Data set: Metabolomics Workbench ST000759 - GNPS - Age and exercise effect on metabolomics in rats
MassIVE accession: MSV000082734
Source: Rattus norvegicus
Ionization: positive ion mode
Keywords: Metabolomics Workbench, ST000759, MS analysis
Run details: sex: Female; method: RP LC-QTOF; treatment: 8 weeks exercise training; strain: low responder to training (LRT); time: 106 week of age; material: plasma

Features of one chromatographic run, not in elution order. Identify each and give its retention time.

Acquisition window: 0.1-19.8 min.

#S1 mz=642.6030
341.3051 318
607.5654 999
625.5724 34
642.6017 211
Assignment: Fragments are those of a diacylglycerol. Mass fits DG 18:0_18:0, C39H76O5, as [M+NH4]+. Branching and the place of the chain on the backbone are not determined. RT 8.8 min.
Peak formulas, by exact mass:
642.6017 precursor
607.5654 C39H75O4+
341.3051 C21H41O3+

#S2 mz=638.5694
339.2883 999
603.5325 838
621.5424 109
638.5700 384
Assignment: Ion C39H76NO5+, likely [M+NH4]+ of C39H72O5; structure open. Class: Glycerolipids. Estimated probability 1.00. RT 8.0 min.
Peak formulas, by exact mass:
638.5700 precursor
621.5424 C39H73O5+
603.5325 C39H71O4+
339.2883 C21H39O3+

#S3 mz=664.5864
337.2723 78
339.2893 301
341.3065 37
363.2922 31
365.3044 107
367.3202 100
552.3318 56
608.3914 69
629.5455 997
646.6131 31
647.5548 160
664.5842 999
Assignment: diacylglycerol; DG 38:3; C41H74O5; [M+NH4]+. RT 8.2 min.
Peak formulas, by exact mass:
664.5842 precursor
367.3202 C23H43O3+
365.3044 C23H41O3+
339.2893 C21H39O3+
337.2723 C21H37O3+

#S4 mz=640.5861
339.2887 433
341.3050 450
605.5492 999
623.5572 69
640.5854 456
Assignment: DG 18:0_18:1, C39H74O5, [M+NH4]+; diacylglycerol by its class-specific fragments. RT 8.4 min.
Peak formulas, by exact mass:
640.5854 precursor
623.5572 C39H75O5+
605.5492 C39H73O4+
341.3050 C21H41O3+
339.2887 C21H39O3+

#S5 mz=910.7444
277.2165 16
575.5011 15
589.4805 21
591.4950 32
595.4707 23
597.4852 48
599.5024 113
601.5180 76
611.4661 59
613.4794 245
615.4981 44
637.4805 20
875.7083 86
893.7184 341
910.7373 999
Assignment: [M+NH4]+ of C57H96O7. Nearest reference: TG 54:7;O; the fit is partial. Class: triacylglycerol. RT 9.0 min.
Peak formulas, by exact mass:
893.7184 C57H97O7+
613.4794 C39H65O5+
611.4661 C39H63O5+
599.5024 C39H67O4+
277.2165 C18H29O2+

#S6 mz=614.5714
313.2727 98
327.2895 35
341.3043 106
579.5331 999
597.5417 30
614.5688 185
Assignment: Tentative composition C37H76NO5+. RT 8.4 min.
Peak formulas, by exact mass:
614.5688 precursor
579.5331 C37H71O4+
341.3043 C21H41O3+
313.2727 C19H37O3+

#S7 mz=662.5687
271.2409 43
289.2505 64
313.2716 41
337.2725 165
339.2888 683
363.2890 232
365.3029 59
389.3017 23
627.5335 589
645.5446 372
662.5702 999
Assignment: Lipid: DG 18:1_20:3 (C41H72O5, [M+NH4]+). Chain lengths come from the fragments; sn-positions and double-bond positions are open. RT 7.8 min.
Peak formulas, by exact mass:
662.5702 precursor
645.5446 C41H73O5+
627.5335 C41H71O4+
365.3029 C23H41O3+
363.2890 C23H39O3+
339.2888 C21H39O3+
337.2725 C21H37O3+
271.2409 C20H31+

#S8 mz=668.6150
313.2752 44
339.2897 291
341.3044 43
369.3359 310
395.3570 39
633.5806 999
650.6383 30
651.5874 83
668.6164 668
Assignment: Head-group and chain ions give diacylglycerol: DG 18:1_20:0, C41H78O5, [M+NH4]+. RT 8.9 min.
Peak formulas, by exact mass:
668.6164 precursor
633.5806 C41H77O4+
369.3359 C23H45O3+
341.3044 C21H41O3+
339.2897 C21H39O3+
313.2752 C19H37O3+

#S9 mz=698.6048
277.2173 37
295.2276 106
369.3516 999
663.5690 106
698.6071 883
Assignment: Ion C45H80NO4+, likely [M+NH4]+ of C45H76O4; structure open. Class: Steroids and steroid derivatives. Estimated probability 0.99. RT 8.5 min.
Peak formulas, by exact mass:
698.6071 precursor
663.5690 C45H75O3+
369.3516 C27H45+
295.2276 C18H31O3+

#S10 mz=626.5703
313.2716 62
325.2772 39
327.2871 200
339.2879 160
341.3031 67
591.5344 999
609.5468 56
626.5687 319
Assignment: diacylglycerol; DG 17:0_18:1; C38H72O5; [M+NH4]+. RT 8.2 min.
Peak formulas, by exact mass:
626.5687 precursor
609.5468 C38H73O5+
591.5344 C38H71O4+
341.3031 C21H41O3+
339.2879 C21H39O3+

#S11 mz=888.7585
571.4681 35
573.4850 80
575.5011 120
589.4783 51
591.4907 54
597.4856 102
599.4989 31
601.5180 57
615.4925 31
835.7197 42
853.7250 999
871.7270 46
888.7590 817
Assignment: Ion C55H102NO7+, likely [M+NH4]+ of C55H98O7; structure open. Class: Glycerolipids. Estimated probability 0.99. RT 9.1 min.
Peak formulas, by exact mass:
888.7590 precursor
853.7250 C55H97O6+
835.7197 C55H95O5+
601.5180 C39H69O4+
575.5011 C37H67O4+
573.4850 C37H65O4+

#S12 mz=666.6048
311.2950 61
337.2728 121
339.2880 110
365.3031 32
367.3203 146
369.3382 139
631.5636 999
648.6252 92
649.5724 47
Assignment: Ion C41H80NO5+, likely [M+NH4]+ of C41H76O5; structure open. Class: Glycerolipids. Estimated probability 0.98. RT 8.5 min.
Peak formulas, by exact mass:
631.5636 C41H75O4+
369.3382 C23H45O3+
367.3203 C23H43O3+
339.2880 C21H39O3+
337.2728 C21H37O3+
311.2950 C20H39O2+

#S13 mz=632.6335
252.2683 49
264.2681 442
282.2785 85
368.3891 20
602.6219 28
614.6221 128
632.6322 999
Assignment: The ion is C42H82NO2+. Class: Sphingolipids. Estimated probability 1.00. RT 8.9 min.
Peak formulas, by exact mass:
632.6322 precursor
614.6221 C42H80NO+
602.6219 C41H80NO+
368.3891 C24H50NO+
282.2785 C18H36NO+
264.2681 C18H34N+
252.2683 C17H34N+

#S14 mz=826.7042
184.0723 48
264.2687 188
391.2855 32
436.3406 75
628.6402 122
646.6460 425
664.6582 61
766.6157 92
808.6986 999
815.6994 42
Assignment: Ion C49H96NO8+, likely [M+H]+ of C49H95NO8; structure open. Class: Sphingolipids. Estimated probability 0.98. RT 8.6 min.
Peak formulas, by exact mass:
808.6986 C49H94NO7+
664.6582 C43H86NO3+
646.6460 C43H84NO2+
628.6402 C43H82NO+
436.3406 C26H46NO4+
264.2687 C18H34N+

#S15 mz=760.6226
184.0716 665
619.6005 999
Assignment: The ion is C43H87NO7P+. Class: Glycerophospholipids. Estimated probability 0.96. RT 8.3 min.
Peak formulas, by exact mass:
619.6005 C41H79O3+

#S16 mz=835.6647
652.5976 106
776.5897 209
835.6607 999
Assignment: [M+Na]+ of SM 42:2;O2, C47H93N2O6P. Estimated probability 0.95. RT 7.7 min.
Peak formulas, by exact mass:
835.6607 precursor
776.5897 C44H84NNaO6P+

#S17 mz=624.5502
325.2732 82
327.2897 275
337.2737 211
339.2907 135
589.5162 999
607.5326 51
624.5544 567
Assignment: Tentative composition C38H74NO5+. RT 7.8 min.
Peak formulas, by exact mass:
624.5544 precursor
607.5326 C38H71O5+
589.5162 C38H69O4+
339.2907 C21H39O3+
337.2737 C21H37O3+
327.2897 C20H39O3+
325.2732 C20H37O3+

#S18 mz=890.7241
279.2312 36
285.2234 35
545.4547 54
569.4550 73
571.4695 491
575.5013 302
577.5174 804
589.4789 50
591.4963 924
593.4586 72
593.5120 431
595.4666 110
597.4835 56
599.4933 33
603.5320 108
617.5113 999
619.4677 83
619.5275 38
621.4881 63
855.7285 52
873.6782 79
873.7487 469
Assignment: Tentative composition C57H96NO6+. RT 9.5 min.
Peak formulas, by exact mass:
621.4881 C41H65O4+
617.5113 C39H69O5+
603.5320 C39H71O4+
593.5120 C37H69O5+
593.4586 C39H61O4+
591.4963 C37H67O5+
589.4789 C37H65O5+
577.5174 C37H69O4+
575.5013 C37H67O4+
571.4695 C37H63O4+
569.4550 C37H61O4+
545.4547 C35H61O4+

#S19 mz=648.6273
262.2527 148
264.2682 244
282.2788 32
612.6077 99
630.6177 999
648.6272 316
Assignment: The ion is C42H82NO3+. Class: Sphingolipids. Estimated probability 1.00. RT 8.5 min.
Peak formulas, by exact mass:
648.6272 precursor
630.6177 C42H80NO2+
612.6077 C42H78NO+
264.2682 C18H34N+
262.2527 C18H32N+

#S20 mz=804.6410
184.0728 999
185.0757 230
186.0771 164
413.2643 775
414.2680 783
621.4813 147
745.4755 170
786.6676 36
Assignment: Fragments are those of a phosphatidylcholine. Mass fits PC 37:0, C45H90NO8P, as [M+H]+. Only the total of carbons and double bonds is known. RT 8.1 min.
Peak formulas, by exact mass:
413.2643 C19H42O7P+
184.0728 C5H15NO4P+
